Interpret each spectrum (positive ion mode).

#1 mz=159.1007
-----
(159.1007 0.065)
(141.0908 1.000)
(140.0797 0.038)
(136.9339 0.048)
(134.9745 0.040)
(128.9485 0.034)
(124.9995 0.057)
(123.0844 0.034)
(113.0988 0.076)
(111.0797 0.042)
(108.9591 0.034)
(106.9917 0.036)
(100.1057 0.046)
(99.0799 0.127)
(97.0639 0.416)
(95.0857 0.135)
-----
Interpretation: Ion C8H15O3+, likely [M+H]+ of C8H14O3; structure open. Estimated probability 0.97. Elutes at 1.0 min.
Candidates for C8H14O3 [M+H]+, with the chance of each: 7-keto-n-caprylic acid, CC(=O)CCCCCC(=O)O, p=0.10; not listed, p=0.90
Annotated peaks: 95.0857 C7H11+ (loss of CH2O2 + H2O); 97.0639 C6H9O+ (loss of C2H6O2); 99.0799 C6H11O+ (loss of C2H4O2); 111.0797 C7H11O+ (loss of CH4O2); 141.0908 C8H13O2+ (loss of H2O); 159.1007 precursor

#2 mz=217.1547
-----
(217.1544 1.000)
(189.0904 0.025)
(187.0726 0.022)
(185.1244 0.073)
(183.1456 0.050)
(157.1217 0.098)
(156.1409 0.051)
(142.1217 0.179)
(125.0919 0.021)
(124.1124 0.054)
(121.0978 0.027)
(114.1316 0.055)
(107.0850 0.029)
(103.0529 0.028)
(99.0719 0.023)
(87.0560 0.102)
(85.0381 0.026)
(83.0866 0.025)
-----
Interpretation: Ion formula C10H21N2O3+; adduct and structure open. Estimated probability 0.92. Elutes at 2.7 min.
Annotated peaks: 87.0560 C3H7N2O+; 107.0850 C8H11+; 121.0978 C4H13N2O2+ (loss of C6H8O); 124.1124 C8H14N+ (loss of C2H7NO3); 142.1217 C8H16NO+ (loss of C2H5NO2); 157.1217 C9H17O2+ (loss of CH4N2O); 217.1544 precursor

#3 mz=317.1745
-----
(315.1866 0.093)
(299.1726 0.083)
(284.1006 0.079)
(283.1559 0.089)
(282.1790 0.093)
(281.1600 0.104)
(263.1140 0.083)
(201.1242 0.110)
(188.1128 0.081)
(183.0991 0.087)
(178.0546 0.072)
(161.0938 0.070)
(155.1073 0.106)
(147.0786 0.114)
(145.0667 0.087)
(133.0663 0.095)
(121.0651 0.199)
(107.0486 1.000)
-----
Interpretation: Ion formula C19H25O4+; adduct and structure open. Estimated probability 0.96. Elutes at 3.0 min.
Annotated peaks: 107.0486 C7H7O+; 121.0651 C8H9O+; 155.1073 C9H15O2+

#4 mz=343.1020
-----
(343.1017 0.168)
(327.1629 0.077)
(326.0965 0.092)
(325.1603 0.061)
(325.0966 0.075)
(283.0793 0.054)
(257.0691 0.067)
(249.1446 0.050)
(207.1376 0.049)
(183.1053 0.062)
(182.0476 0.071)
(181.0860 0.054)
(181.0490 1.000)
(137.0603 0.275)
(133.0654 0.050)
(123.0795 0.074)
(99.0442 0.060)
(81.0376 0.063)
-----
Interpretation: Ion formula C15H19O9+; adduct and structure open. Estimated probability 0.90. Elutes at 3.1 min.
Annotated peaks: 99.0442 C5H7O2+; 123.0795 C8H11O+; 133.0654 C9H9O+; 137.0603 C8H9O2+; 181.0490 C9H9O4+; 181.0860 C10H13O3+; 343.1017 precursor

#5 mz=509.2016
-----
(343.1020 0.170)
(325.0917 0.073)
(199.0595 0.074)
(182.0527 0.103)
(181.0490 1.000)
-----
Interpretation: Ion C25H33O11+, likely [M+H]+ of C25H32O11; structure open. Likely class: Tannins. Estimated probability 0.98. Elutes at 3.1 min.
Annotated peaks: 181.0490 C9H9O4+; 199.0595 C9H11O5+; 325.0917 C15H17O8+; 343.1020 C15H19O9+

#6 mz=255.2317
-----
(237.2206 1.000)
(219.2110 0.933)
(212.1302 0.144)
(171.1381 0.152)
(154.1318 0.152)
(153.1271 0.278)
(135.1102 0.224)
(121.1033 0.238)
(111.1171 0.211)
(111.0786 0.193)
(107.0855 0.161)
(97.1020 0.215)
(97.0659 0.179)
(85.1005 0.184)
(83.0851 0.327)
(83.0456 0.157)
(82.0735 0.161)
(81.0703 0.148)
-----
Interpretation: Ion formula C16H31O2+; adduct and structure open. Estimated probability 1.00. Elutes at 5.5 min.
Annotated peaks: 81.0703 C6H9+; 83.0851 C6H11+; 85.1005 C6H13+; 107.0855 C8H11+; 111.1171 C8H15+; 153.1271 C10H17O+; 171.1381 C10H19O2+ (loss of C6H12); 219.2110 C16H27+ (loss of 2 H2O); 237.2206 C16H29O+ (loss of H2O)
